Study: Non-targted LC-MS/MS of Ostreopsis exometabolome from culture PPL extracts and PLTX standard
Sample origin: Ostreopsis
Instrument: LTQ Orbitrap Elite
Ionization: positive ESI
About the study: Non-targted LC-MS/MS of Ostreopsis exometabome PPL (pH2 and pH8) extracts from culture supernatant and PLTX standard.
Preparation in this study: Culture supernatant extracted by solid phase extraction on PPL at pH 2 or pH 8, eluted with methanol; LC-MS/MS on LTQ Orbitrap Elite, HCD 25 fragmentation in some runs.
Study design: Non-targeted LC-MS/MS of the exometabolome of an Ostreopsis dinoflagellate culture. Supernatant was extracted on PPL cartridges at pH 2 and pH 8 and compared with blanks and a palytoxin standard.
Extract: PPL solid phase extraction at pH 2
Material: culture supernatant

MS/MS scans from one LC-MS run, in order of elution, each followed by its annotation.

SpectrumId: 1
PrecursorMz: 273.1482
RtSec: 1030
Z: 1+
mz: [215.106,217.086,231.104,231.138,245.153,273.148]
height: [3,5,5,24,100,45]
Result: Composition C17H21O3+; not identified further. Confidence 1.00.

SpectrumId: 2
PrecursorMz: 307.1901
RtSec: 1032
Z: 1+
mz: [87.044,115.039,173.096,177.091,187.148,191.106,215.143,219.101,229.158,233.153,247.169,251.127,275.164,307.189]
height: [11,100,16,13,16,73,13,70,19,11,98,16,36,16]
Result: Composition C18H27O4+; not identified further. Confidence 0.99.

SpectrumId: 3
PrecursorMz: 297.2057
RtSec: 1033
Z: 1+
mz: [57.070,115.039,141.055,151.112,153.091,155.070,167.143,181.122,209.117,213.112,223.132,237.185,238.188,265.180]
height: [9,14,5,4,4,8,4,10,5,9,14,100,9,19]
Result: Composition C17H29O4+; not identified further. Confidence 0.95.

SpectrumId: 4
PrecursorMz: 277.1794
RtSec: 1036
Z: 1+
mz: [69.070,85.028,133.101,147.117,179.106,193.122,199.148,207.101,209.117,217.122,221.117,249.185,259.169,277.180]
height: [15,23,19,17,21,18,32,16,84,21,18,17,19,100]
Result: Composition C17H25O3+; not identified further. Confidence 1.00.

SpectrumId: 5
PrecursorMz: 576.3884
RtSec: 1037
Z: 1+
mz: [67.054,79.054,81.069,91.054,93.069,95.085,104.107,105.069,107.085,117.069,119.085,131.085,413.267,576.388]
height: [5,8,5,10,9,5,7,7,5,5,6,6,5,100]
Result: Composition C33H54NO7+; not identified further. Confidence 0.99.

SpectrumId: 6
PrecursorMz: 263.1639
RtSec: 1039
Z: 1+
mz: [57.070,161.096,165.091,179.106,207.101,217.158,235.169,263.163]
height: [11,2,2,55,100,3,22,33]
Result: Composition C16H23O3+; not identified further. Confidence 0.99.

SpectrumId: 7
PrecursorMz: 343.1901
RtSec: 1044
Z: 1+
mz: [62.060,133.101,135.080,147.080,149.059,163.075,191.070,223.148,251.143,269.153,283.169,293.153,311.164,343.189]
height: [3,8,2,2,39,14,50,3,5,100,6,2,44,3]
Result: Composition C21H27O4+; not identified further. Confidence 0.99.

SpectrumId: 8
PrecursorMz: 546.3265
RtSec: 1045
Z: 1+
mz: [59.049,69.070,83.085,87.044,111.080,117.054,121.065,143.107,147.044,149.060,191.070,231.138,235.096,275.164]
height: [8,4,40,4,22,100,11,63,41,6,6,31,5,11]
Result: Ion C27H48NO10+, likely [M+NH4]+ of C27H44O10; structure open. Confidence 0.96.

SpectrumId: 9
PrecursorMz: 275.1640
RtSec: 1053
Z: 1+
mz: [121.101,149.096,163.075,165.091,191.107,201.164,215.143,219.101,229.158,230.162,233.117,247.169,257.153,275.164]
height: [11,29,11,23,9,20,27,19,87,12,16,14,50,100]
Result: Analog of Terrecyclic Acid (C=C1C(=O)CC2C3CCC(C(=O)O)C12CC3(C)C); mass difference +26.0157, +C2H2. That gives C17H22O3 ([M+H]+). The scaffold is a hypothesis.

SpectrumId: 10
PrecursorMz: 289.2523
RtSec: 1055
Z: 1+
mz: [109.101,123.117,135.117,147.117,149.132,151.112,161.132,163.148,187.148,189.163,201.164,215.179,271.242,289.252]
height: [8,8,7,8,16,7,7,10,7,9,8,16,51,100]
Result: Composition C20H33O+; not identified further. Confidence 1.00.

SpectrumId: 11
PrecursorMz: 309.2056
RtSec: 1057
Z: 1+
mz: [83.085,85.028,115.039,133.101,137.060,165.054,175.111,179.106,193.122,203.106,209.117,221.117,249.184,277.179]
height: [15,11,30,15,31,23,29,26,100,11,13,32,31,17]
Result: Composition C18H29O4+; not identified further. Confidence 1.00.

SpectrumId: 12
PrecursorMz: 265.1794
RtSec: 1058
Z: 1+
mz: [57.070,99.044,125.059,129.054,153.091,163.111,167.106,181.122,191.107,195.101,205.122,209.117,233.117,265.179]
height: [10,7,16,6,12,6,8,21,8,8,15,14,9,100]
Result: Composition C16H25O3+; not identified further. Confidence 1.00.
